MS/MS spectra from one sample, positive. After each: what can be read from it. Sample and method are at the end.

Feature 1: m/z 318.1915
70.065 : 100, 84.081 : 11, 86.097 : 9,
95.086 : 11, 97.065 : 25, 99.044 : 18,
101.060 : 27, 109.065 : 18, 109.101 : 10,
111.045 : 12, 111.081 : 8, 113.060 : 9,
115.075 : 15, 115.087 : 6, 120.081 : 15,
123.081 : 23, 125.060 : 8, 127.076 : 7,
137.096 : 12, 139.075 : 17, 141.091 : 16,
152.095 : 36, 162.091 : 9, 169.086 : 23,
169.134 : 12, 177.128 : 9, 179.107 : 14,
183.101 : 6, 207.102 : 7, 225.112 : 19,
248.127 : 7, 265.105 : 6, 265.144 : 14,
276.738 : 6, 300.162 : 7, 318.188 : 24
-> The ion is C15H28NO6+. Estimated probability 0.91. Eluted at 157 s.

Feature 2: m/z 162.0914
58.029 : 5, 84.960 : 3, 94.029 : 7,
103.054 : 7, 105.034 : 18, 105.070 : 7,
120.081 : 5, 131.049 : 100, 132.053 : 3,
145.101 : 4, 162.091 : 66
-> Peaks explained: 131.049 C9H7O+, 105.034 C7H5O+, 94.029 C5H4NO+. The ion is C10H12NO+. Estimated probability 1.00. Eluted at 159 s.

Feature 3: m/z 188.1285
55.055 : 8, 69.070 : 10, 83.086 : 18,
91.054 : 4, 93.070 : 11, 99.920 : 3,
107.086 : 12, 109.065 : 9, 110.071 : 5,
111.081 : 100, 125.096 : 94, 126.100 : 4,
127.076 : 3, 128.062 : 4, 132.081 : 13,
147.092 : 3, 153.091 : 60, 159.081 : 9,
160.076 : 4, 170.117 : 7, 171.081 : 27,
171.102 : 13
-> No confident match or formula. Eluted at 160 s.

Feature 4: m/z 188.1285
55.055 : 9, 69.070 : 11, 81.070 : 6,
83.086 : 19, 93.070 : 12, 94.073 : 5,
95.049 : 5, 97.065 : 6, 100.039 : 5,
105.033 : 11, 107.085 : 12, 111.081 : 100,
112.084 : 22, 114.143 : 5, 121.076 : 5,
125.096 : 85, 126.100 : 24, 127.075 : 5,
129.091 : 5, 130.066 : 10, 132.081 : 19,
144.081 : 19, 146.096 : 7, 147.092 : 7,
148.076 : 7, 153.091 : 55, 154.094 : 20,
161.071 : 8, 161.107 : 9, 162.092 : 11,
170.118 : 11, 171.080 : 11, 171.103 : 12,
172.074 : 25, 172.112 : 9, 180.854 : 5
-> Fragment formulas: 171.103 C9H15O3+, 153.091 C9H13O2+, 125.096 C8H13O+, 111.081 C7H11O+, 93.070 C7H9+, 83.086 C6H11+. Ion C9H18NO3+, likely [M+NH4]+ of C9H14O3; structure open. Estimated probability 0.90. Eluted at 160 s.

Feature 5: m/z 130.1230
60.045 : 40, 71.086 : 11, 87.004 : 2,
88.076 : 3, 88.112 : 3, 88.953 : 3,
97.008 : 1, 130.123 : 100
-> Ion C7H16NO+, likely [M+H]+ of C7H15NO; structure open. Estimated probability 0.96. Eluted at 160 s.
Chance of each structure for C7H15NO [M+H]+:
  N-pentylacetamide, CCCCCNC(C)=O (7%)
  N-(3-Methylbutyl)acetamide, CC(=O)NCCC(C)C (4%)
  none of these (89%)

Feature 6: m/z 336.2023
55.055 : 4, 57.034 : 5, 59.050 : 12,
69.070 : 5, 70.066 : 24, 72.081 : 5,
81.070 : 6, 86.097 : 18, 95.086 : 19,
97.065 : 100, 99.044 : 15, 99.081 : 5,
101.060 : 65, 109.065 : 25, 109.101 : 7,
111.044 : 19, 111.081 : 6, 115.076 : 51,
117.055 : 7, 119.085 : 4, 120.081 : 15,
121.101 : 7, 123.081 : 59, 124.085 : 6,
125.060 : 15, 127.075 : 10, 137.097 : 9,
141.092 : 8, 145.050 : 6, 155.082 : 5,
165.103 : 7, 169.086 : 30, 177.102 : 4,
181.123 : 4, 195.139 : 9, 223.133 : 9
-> Main product ions: 123.081 C8H11O+, 101.060 C5H9O2+, 97.065 C6H9O+. The ion is C15H30NO7+. Estimated probability 0.91. Eluted at 160 s.

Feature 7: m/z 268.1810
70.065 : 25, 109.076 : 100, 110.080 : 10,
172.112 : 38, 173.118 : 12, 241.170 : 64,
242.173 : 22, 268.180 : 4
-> Assigned ions: 241.170 C16H21N2+, 109.076 C6H9N2+. The ion is C17H22N3+. Estimated probability 0.99. Eluted at 163 s.

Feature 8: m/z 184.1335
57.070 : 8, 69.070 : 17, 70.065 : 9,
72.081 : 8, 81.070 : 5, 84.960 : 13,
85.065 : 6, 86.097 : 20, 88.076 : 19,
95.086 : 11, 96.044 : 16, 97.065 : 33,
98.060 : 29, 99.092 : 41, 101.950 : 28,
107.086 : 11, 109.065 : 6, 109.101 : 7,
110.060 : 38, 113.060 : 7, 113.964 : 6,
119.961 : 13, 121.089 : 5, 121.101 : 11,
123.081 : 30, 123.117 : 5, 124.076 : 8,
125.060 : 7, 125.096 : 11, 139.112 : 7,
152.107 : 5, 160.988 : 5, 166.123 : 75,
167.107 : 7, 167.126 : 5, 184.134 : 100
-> Main product ions: 166.123 C10H16NO+, 110.060 C6H8NO+. The ion is C10H18NO2+. Estimated probability 0.98. Eluted at 163 s.

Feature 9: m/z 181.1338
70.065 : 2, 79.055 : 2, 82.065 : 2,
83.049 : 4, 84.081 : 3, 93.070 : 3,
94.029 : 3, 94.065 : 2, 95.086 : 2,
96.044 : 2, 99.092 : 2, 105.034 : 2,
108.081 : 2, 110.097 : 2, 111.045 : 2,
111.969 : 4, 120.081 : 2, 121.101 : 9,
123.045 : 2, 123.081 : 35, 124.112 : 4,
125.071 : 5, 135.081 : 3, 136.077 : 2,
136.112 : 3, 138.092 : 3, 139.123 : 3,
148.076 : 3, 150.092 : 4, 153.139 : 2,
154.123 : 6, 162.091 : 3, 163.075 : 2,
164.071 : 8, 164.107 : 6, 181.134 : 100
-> Assigned ions: 164.107 C10H14NO+, 154.123 C9H16NO+, 123.081 C8H11O+, 121.101 C9H13+. The ion is C10H17N2O+. Estimated probability 0.98. Eluted at 165 s.

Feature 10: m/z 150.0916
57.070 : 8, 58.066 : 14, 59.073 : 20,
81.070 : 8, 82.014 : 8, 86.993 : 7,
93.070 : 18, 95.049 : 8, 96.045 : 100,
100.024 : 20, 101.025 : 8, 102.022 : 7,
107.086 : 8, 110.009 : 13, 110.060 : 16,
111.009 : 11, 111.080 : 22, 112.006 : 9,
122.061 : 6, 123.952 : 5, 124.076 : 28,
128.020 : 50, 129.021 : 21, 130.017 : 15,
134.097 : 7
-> Assigned ions: 124.076 C7H10NO+, 111.080 C7H11O+, 96.045 C5H6NO+. The ion is C9H12NO+. Estimated probability 0.93. Eluted at 166 s.

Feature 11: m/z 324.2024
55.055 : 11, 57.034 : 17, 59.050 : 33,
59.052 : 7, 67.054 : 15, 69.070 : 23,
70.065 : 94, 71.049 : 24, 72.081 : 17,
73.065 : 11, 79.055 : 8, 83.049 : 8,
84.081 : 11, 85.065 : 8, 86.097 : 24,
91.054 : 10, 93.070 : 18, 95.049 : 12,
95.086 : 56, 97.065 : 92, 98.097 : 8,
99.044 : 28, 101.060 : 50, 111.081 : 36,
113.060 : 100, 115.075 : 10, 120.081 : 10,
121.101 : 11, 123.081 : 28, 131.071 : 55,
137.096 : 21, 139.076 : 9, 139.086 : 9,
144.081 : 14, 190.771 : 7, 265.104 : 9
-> Fragments: 131.071 C6H11O3+, 113.060 C6H9O2+, 111.081 C7H11O+, 101.060 C5H9O2+, 97.065 C6H9O+, 95.086 C7H11+. The ion is C14H30NO7+. Estimated probability 0.98. Eluted at 167 s.

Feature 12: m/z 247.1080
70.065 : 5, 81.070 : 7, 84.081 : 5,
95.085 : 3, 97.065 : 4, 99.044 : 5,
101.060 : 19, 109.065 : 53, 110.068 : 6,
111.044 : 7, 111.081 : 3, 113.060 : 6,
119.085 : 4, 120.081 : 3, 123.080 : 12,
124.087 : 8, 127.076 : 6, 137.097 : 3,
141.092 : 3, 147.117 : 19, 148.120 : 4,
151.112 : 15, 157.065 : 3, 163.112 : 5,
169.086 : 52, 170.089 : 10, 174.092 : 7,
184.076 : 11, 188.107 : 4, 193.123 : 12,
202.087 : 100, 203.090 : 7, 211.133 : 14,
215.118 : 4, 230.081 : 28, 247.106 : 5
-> Assigned ions: 202.087 C12H12NO2+, 109.065 C7H9O+. The ion is C13H15N2O3+. Estimated probability 1.00. Eluted at 169 s.

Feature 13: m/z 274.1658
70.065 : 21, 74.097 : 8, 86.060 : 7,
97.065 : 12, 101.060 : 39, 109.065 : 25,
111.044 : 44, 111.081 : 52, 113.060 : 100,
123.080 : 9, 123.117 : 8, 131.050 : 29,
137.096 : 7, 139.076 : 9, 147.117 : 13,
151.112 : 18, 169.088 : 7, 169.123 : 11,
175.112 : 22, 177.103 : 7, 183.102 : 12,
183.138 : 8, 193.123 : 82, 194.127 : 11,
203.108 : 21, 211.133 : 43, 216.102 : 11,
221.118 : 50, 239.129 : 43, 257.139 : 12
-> Fragment formulas: 221.118 C13H17O3+, 193.123 C12H17O2+, 113.060 C6H9O2+, 111.081 C7H11O+. The ion is C13H24NO5+. Estimated probability 1.00. Eluted at 170 s.

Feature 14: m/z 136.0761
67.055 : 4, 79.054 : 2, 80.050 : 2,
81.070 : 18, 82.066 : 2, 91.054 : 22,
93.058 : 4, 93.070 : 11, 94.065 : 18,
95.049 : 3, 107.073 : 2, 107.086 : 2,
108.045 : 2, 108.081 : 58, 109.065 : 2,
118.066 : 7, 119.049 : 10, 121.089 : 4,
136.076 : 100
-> Peaks explained: 108.081 C7H10N+, 94.065 C6H8N+, 91.054 C7H7+. The ion is C8H10NO+. Estimated probability 1.00. Eluted at 173 s.

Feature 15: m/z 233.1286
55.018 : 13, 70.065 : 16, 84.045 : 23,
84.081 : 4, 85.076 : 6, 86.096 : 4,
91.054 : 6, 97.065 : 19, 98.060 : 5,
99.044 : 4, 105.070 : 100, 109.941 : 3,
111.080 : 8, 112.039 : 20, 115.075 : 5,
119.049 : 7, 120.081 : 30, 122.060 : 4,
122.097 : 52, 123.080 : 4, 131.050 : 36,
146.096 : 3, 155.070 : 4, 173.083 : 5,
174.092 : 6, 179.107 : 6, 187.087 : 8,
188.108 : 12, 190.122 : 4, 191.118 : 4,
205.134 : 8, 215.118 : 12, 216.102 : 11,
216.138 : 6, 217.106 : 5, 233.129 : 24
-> Fragment formulas: 122.097 C8H12N+, 105.070 C8H9+. Ion C13H17N2O2+, likely [M+H]+ of C13H16N2O2; structure open. Estimated probability 0.86. Eluted at 175 s.

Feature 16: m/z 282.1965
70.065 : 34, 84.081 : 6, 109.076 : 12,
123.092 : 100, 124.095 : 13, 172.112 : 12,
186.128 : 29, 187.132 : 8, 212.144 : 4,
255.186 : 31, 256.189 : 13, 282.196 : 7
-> Fragment formulas: 255.186 C17H23N2+, 186.128 C13H16N+, 172.112 C12H14N+, 123.092 C7H11N2+, 109.076 C6H9N2+, 70.065 C4H8N+. The ion is C18H24N3+. Estimated probability 0.96. Eluted at 176 s.

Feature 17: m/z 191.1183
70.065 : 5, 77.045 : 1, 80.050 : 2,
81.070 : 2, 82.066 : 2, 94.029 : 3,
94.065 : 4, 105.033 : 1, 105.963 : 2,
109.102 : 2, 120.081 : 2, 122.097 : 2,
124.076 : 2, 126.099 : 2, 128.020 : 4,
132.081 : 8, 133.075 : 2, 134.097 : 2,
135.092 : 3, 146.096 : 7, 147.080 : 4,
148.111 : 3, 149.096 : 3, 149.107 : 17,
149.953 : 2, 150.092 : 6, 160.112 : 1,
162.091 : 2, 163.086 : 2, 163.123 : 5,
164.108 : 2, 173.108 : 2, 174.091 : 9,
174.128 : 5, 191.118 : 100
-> Peaks explained: 174.091 C11H12NO+, 149.107 C9H13N2+. The ion is C11H15N2O+. Estimated probability 0.98. Eluted at 177 s.

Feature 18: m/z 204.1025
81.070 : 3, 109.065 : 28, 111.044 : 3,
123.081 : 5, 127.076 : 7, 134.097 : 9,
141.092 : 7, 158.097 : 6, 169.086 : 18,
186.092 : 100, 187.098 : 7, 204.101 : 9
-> Assigned ions: 186.092 C12H12NO+, 109.065 C7H9O+. Ion C12H14NO2+, likely [M+H]+ of C12H13NO2; structure open. Estimated probability 0.76. Eluted at 177 s.
Chance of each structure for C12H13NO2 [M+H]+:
  3-[(phenylamino)methylidene]pentane-2,4-dione, CC(=O)C(=CNc1ccccc1)C(C)=O (25%)
  none of these (75%)

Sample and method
Sample origin: Homo sapiens
Acquired on: Q Exactive
Method: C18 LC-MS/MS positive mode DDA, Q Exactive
Treatment: hydrogen peroxide bleaching
Material: tooth crown (enamel and dentin)
Dataset: phase 3 300 human teeth samples
